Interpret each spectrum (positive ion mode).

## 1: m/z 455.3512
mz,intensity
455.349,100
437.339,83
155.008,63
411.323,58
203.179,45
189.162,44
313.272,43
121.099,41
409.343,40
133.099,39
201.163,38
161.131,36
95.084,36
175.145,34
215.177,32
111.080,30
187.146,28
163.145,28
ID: The ion is C30H47O3+. RT = 455 s.
Ranked candidates: Betulonic acid, C=C(C)C1CCC2(C(=O)O)CCC3(C)C(CCC4C5(C)CCC(=O)C(C)(C)C5CCC43C)C12 as [M+H]+, p=0.16; Maslinic acid, CC1(C)CCC2(C(=O)O)CCC3(C)C(=CCC4C5(C)CC(O)C(O)C(C)(C)C5CCC43C)C2C1 as [M+H-H2O]+, p=0.07; Ursonic acid, CC1CCC2(C(=O)O)CCC3(C)C(=CCC4C5(C)CCC(=O)C(C)(C)C5CCC43C)C2C1C as [M+H]+, p=0.07; oleanonic acid, CC1(C)CCC2(C(=O)O)CCC3(C)C(=CCC4C5(C)CCC(=O)C(C)(C)C5CCC43C)C2C1 as [M+H]+, p=0.04; CC1(C)CCC23CCC4(C)C(CCC5C6(C)CCC(=O)C(C)(C)C6CCC54C)C2C1OC3=O as [M+H]+, p=0.03; other, p=0.63
Fragment ions: 455.349 = C30H47O3+ precursor; 437.339 = C30H45O2+; 411.323 = C28H43O2+; 409.343 = C29H45O+; 313.272 = C19H37O3+; 215.177 = C16H23+; 203.179 = C15H23+; 201.163 = C15H21+; 189.162 = C14H21+; 187.146 = C14H19+; 175.145 = C13H19+; 161.131 = C12H17+; 133.099 = C10H13+; 121.099 = C9H13+; 111.080 = C7H11O+; 95.084 = C7H11+

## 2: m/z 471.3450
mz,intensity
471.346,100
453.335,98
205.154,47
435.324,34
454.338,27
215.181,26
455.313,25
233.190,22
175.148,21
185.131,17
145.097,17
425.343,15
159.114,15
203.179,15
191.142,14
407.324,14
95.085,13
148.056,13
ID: The ion is C30H47O4+. RT = 380 s.
Ranked candidates: Gypsogenin, CC1(C)CCC2(C(=O)O)CCC3(C)C(=CCC4C5(C)CCC(O)C(C)(C=O)C5CCC43C)C2C1 as [M+H]+, p=0.17; Asiatic Acid, CC1CCC2(C(=O)O)CCC3(C)C(=CCC4C5(C)CC(O)C(O)C(C)(CO)C5CCC43C)C2C1C as [M+H-H2O]+, p=0.07; CC1(C)CCC2(C=O)CCC3(C)C(=CCC4C5(C)CC(O)C(O)C(C)(C=O)C5CCC43C)C2C1 as [M+H]+, p=0.03; other, p=0.73
Fragment ions: 471.346 = C30H47O4+ precursor; 455.313 = C29H43O4+; 453.335 = C30H45O3+; 435.324 = C30H43O2+; 407.324 = C29H43O+; 233.190 = C16H25O+; 203.179 = C15H23+; 191.142 = C13H19O+; 185.131 = C14H17+; 175.148 = C13H19+; 159.114 = C12H15+; 95.085 = C7H11+

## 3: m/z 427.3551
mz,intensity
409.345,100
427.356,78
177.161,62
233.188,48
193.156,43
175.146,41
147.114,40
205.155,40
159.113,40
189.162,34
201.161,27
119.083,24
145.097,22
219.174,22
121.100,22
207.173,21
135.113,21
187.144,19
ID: The ion is C29H47O2+. RT = 477 s.
Fragment ions: 427.356 = C29H47O2+ precursor; 409.345 = C29H45O+; 233.188 = C16H25O+; 219.174 = C15H23O+; 207.173 = C14H23O+; 205.155 = C14H21O+; 201.161 = C15H21+; 193.156 = C13H21O+; 189.162 = C14H21+; 177.161 = C13H21+; 175.146 = C13H19+; 121.100 = C9H13+; 119.083 = C9H11+

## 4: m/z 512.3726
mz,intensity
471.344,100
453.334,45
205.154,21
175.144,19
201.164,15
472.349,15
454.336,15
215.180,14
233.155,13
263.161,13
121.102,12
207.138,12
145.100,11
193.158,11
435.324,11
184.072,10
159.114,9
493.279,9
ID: The ion is C32H50NO4+. Another ion of the same compound would help confirm this. RT = 381 s.
Fragment ions: 471.344 = C30H47O4+; 453.334 = C30H45O3+; 435.324 = C30H43O2+; 263.161 = C16H23O3+; 207.138 = C13H19O2+; 201.164 = C15H21+; 193.158 = C13H21O+; 159.114 = C12H15+; 145.100 = C11H13+

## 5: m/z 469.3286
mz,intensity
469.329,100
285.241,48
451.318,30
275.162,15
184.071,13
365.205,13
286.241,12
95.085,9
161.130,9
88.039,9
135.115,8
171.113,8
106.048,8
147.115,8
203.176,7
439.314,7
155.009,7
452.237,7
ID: The ion is C30H45O4+. RT = 394 s.
Fragment ions: 469.329 = C30H45O4+ precursor; 451.318 = C30H43O3+; 439.314 = C29H43O3+; 285.241 = C17H33O3+; 275.162 = C17H23O3+; 203.176 = C15H23+; 161.130 = C12H17+; 147.115 = C11H15+; 135.115 = C10H15+; 95.085 = C7H11+

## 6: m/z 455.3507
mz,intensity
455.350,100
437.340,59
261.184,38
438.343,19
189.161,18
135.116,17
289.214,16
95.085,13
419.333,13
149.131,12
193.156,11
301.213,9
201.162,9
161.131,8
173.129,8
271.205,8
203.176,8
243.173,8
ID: The ion is C30H47O3+. RT = 424 s.
Fragment ions: 455.350 = C30H47O3+ precursor; 437.340 = C30H45O2+; 301.213 = C20H29O2+; 289.214 = C19H29O2+; 271.205 = C19H27O+; 261.184 = C17H25O2+; 243.173 = C17H23O+; 203.176 = C15H23+; 201.162 = C15H21+; 193.156 = C13H21O+; 189.161 = C14H21+; 173.129 = C13H17+; 161.131 = C12H17+; 149.131 = C11H17+; 135.116 = C10H15+; 95.085 = C7H11+

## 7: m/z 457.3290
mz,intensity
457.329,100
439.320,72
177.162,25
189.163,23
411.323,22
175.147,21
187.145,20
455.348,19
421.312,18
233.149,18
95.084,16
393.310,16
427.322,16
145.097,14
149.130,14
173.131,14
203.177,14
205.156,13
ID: The ion is C29H45O4+. RT = 343 s.
Fragment ions: 457.329 = C29H45O4+ precursor; 439.320 = C29H43O3+; 411.323 = C28H43O2+; 393.310 = C28H41O+; 233.149 = C15H21O2+; 205.156 = C14H21O+; 203.177 = C15H23+; 189.163 = C14H21+; 187.145 = C14H19+; 177.162 = C13H21+; 175.147 = C13H19+; 173.131 = C13H17+; 149.130 = C11H17+; 95.084 = C7H11+

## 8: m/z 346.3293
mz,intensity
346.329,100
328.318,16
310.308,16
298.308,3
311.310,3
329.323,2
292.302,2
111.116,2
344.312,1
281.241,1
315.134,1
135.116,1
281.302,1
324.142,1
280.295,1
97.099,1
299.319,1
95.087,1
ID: Ion C20H44NO3+, likely [M+H]+ of C20H43NO3; structure open. RT = 447 s.
Fragment ions: 346.329 = C20H44NO3+ precursor; 328.318 = C20H42NO2+; 310.308 = C20H40NO+; 298.308 = C19H40NO+; 280.295 = C19H38N+; 135.116 = C10H15+; 111.116 = C8H15+

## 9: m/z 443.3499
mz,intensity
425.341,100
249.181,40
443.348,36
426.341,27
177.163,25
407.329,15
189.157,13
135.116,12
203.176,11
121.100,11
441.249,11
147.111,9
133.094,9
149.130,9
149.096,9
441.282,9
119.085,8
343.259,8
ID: The ion is C29H47O3+. RT = 451 s.
Fragment ions: 443.348 = C29H47O3+ precursor; 425.341 = C29H45O2+; 407.329 = C29H43O+; 343.259 = C23H35O2+; 249.181 = C16H25O2+; 203.176 = C15H23+; 177.163 = C13H21+; 149.130 = C11H17+; 135.116 = C10H15+; 121.100 = C9H13+; 119.085 = C9H11+

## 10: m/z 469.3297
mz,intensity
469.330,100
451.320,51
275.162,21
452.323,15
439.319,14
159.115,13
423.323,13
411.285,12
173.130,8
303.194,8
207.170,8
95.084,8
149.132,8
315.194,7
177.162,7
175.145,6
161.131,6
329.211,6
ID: The ion is C30H45O4+. RT = 372 s.
Fragment ions: 469.330 = C30H45O4+ precursor; 451.320 = C30H43O3+; 439.319 = C29H43O3+; 423.323 = C29H43O2+; 411.285 = C27H39O3+; 329.211 = C21H29O3+; 315.194 = C20H27O3+; 303.194 = C19H27O3+; 275.162 = C17H23O3+; 177.162 = C13H21+; 175.145 = C13H19+; 173.130 = C13H17+; 161.131 = C12H17+; 159.115 = C12H15+; 149.132 = C11H17+; 95.084 = C7H11+

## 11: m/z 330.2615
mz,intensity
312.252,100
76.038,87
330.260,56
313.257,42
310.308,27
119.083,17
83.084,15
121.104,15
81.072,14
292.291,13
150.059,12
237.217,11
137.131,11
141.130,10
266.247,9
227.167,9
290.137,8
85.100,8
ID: The ion is C18H36NO4+. RT = 469 s.
Ranked candidates for C18H35NO4 [M+H]+: 3-hydroxyhexadecanoyl glycine, CCCCCCCCCCCCCC(O)CC(=O)NCC(=O)O, p=0.15; other, p=0.85
Fragment ions: 330.260 = C18H36NO4+ precursor; 312.252 = C18H34NO3+; 266.247 = C17H32NO+; 237.217 = C16H29O+; 137.131 = C10H17+; 119.083 = C9H11+; 85.100 = C6H13+; 83.084 = C6H11+; 76.038 = C2H6NO2+

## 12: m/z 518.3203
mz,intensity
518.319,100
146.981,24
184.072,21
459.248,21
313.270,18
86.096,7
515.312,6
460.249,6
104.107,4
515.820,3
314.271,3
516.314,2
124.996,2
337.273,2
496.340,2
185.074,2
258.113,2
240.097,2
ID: The ion is C24H50NNaO7P+. RT = 442 s.
Fragment ions: 518.319 = C24H50NNaO7P+ precursor; 459.248 = C21H41NaO7P+; 337.273 = C21H37O3+; 313.270 = C19H37O3+; 146.981 = C2H5NaO4P+; 104.107 = C5H14NO+; 86.096 = C5H12N+

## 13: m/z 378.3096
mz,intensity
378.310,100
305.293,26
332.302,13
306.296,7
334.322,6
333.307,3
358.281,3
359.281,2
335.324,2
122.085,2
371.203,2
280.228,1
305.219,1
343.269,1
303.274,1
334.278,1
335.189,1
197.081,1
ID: Ion C22H40N3O2+, likely [M+H]+ of C22H39N3O2; structure open. RT = 367 s.
Ranked candidates for C22H39N3O2 [M+H]+: CCCCCCCCCCCCCCCC1NC(C(=O)O)Cc2[nH]cnc21 (in silico), p=0.19; other, p=0.81
Fragment ions: 378.310 = C22H40N3O2+ precursor; 343.269 = C22H35N2O+; 334.322 = C21H40N3+; 332.302 = C21H38N3+; 305.293 = C20H37N2+; 305.219 = C18H29N2O2+; 303.274 = C20H35N2+

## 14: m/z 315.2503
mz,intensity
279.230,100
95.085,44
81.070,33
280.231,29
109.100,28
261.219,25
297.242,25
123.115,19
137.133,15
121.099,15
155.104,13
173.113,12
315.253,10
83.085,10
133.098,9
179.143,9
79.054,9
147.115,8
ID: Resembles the [M+H]+ spectrum of FA 18:2;O (m/z 297.2424); the precursor differs by +H2O. 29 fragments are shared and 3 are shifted. Ion formula C18H35O4+. The scaffold is a hypothesis. RT = 366 s.
Fragment ions: 315.253 = C18H35O4+ precursor; 297.242 = C18H33O3+; 279.230 = C18H31O2+; 261.219 = C18H29O+; 147.115 = C11H15+; 123.115 = C9H15+; 121.099 = C9H13+; 109.100 = C8H13+; 95.085 = C7H11+; 83.085 = C6H11+; 81.070 = C6H9+; 79.054 = C6H7+

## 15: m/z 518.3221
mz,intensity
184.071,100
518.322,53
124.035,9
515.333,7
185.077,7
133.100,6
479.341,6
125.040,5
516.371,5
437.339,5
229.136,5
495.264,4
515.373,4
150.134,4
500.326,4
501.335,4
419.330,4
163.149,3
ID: The ion is C26H49NO7P+. Likely class: Glycerophospholipids. RT = 402 s.
Fragment ions: 518.322 = C26H49NO7P+ precursor; 184.071 = C5H15NO4P+; 133.100 = C10H13+

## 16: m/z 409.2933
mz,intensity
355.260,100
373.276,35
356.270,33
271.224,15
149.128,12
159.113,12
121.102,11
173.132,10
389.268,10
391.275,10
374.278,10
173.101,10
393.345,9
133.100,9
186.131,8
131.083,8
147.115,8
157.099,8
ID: The ion is C24H41O5+. Likely class: Steroids and steroid derivatives. RT = 356 s.
Fragment ions: 355.260 = C24H35O2+; 271.224 = C16H31O3+; 173.132 = C13H17+; 157.099 = C12H13+; 147.115 = C11H15+; 133.100 = C10H13+; 131.083 = C10H11+; 121.102 = C9H13+

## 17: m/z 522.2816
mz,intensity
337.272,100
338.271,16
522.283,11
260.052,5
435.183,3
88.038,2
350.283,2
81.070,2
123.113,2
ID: The ion is C24H45NO9P+. RT = 421 s.
Fragment ions: 522.283 = C24H45NO9P+ precursor; 337.272 = C21H37O3+

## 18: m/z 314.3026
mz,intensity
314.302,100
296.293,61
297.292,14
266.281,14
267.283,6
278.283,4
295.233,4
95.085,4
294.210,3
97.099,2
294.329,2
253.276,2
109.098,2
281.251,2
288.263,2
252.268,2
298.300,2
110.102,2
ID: Ion C19H40NO2+, likely [M+H]+ of C19H39NO2; structure open. RT = 427 s.
Fragment ions: 314.302 = C19H40NO2+ precursor; 296.293 = C19H38NO+; 278.283 = C19H36N+; 266.281 = C18H36N+; 95.085 = C7H11+

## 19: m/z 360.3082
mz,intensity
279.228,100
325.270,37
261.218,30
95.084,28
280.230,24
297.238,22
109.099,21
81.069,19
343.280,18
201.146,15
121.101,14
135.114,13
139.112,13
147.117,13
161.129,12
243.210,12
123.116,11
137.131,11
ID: Ion C20H42NO4+, likely [M+NH4]+ of C20H38O4; structure open. Likely class: Fatty Acyls. RT = 475 s.
Fragment ions: 343.280 = C20H39O4+; 325.270 = C20H37O3+; 297.238 = C18H33O3+; 279.228 = C18H31O2+; 261.218 = C18H29O+; 243.210 = C18H27+; 201.146 = C11H21O3+; 147.117 = C11H15+; 139.112 = C9H15O+; 137.131 = C10H17+; 135.114 = C10H15+; 123.116 = C9H15+; 121.101 = C9H13+; 109.099 = C8H13+; 95.084 = C7H11+; 81.069 = C6H9+

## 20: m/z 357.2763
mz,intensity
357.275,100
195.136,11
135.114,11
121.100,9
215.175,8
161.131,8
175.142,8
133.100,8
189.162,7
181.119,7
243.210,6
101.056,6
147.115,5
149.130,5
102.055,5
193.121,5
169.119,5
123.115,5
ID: The ion is C24H37O2+. RT = 398 s.
Fragment ions: 357.275 = C24H37O2+ precursor; 243.210 = C18H27+; 195.136 = C12H19O2+; 193.121 = C12H17O2+; 189.162 = C14H21+; 169.119 = C10H17O2+; 161.131 = C12H17+; 149.130 = C11H17+; 147.115 = C11H15+; 135.114 = C10H15+; 133.100 = C10H13+; 123.115 = C9H15+; 121.100 = C9H13+

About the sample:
Species: Mus musculus
Acquired on: maXis
Preparation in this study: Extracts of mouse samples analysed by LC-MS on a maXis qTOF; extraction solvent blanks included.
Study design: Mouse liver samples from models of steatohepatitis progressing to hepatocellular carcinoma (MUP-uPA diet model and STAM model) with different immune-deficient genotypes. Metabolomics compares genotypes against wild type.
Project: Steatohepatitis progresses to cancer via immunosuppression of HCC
Keywords: HCC, NAFLD, NASH
